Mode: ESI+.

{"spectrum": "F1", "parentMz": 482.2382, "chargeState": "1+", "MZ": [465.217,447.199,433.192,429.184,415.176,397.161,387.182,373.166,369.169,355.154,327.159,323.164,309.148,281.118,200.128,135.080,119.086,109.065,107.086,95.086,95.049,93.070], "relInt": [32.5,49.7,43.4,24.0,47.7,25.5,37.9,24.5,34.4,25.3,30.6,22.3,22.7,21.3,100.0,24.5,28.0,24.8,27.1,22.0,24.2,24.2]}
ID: Ion formula C24H36NO9+; adduct and structure open. Estimated probability 0.98. RT = 7.9 min.
Fragment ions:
- 93.070 C7H9+
- 95.049 C6H7O+
- 95.086 C7H11+
- 107.086 C8H11+
- 109.065 C7H9O+
- 119.086 C9H11+
- 135.080 C9H11O+
- 200.128 C10H18NO3+
- 323.164 C21H23O3+
- 355.154 C21H23O5+
- 369.169 C22H25O5+
- 373.166 C21H25O6+
- 415.176 C23H27O7+

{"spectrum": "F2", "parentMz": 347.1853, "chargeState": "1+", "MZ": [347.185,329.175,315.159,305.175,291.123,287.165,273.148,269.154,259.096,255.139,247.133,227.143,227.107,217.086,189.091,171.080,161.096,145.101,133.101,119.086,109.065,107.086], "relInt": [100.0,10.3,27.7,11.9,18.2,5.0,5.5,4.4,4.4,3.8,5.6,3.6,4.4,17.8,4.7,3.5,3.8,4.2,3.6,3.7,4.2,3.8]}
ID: Ion formula C20H27O5+; adduct and structure open. Estimated probability 1.00. RT = 7.9 min.
Fragment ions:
- 107.086 C8H11+
- 109.065 C7H9O+
- 119.086 C9H11+
- 133.101 C10H13+
- 145.101 C11H13+
- 161.096 C11H13O+
- 171.080 C12H11O+
- 189.091 C12H13O2+
- 217.086 C13H13O3+
- 227.107 C15H15O2+
- 227.143 C16H19O+
- 247.133 C15H19O3+
- 255.139 C17H19O2+
- 259.096 C15H15O4+
- 269.154 C18H21O2+
- 273.148 C17H21O3+
- 287.165 C18H23O3+
- 291.123 C16H19O5+
- 305.175 C18H25O4+
- 315.159 C19H23O4+
- 329.175 C20H25O4+
- 347.185 precursor

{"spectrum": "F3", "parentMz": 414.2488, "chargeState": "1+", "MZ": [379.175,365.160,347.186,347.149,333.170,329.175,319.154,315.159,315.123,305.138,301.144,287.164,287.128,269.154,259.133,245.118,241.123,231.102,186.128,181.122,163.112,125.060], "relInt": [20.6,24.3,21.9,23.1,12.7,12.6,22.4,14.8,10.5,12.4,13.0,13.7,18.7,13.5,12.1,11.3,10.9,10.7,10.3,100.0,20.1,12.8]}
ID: C21H36NO7+; most likely C21H32O7 as [M+NH4]+. No structure assigned. Estimated probability 0.93. RT = 8.0 min.
Fragment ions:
- 125.060 C7H9O2+
- 163.112 C11H15O+
- 181.122 C11H17O2+
- 186.128 C13H16N+
- 269.154 C18H21O2+
- 287.164 C18H23O3+
- 301.144 C18H21O4+
- 315.159 C19H23O4+
- 319.154 C18H23O5+
- 329.175 C20H25O4+
- 333.170 C19H25O5+
- 347.186 C20H27O5+

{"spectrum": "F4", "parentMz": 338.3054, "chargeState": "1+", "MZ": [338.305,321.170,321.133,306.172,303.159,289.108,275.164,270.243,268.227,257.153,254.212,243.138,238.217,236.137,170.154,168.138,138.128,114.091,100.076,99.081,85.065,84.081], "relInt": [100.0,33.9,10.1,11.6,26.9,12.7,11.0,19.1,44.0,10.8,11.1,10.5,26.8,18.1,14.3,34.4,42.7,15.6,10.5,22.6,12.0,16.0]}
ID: Ion formula C21H40NO2+; adduct and structure open. Estimated probability 0.98. RT = 8.0 min.
Fragment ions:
- 84.081 C5H10N+
- 85.065 C5H9O+
- 99.081 C6H11O+
- 100.076 C5H10NO+
- 114.091 C6H12NO+
- 138.128 C9H16N+
- 168.138 C10H18NO+
- 170.154 C10H20NO+
- 238.217 C15H28NO+
- 254.212 C15H28NO2+
- 268.227 C16H30NO2+
- 270.243 C16H32NO2+
- 338.305 precursor

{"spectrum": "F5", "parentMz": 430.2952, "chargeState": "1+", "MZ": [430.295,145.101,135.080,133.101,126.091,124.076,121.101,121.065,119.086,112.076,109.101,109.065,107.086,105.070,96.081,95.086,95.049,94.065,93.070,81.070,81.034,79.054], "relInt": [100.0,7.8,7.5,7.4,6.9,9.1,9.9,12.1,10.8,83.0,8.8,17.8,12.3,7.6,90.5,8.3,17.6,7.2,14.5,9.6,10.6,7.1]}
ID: Ion formula C26H40NO4+; adduct and structure open. Estimated probability 1.00. RT = 8.0 min.
Fragment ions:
- 79.054 C6H7+
- 81.034 C5H5O+
- 81.070 C6H9+
- 93.070 C7H9+
- 94.065 C6H8N+
- 95.049 C6H7O+
- 95.086 C7H11+
- 96.081 C6H10N+
- 105.070 C8H9+
- 107.086 C8H11+
- 109.065 C7H9O+
- 109.101 C8H13+
- 112.076 C6H10NO+
- 119.086 C9H11+
- 121.065 C8H9O+
- 121.101 C9H13+
- 124.076 C7H10NO+
- 126.091 C7H12NO+
- 133.101 C10H13+
- 135.080 C9H11O+
- 145.101 C11H13+
- 430.295 precursor

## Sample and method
Acquired on: Q Exactive
Material: DOM standard
Run type: standard
Title: Moorea2021 Diel PearlJam Recharge
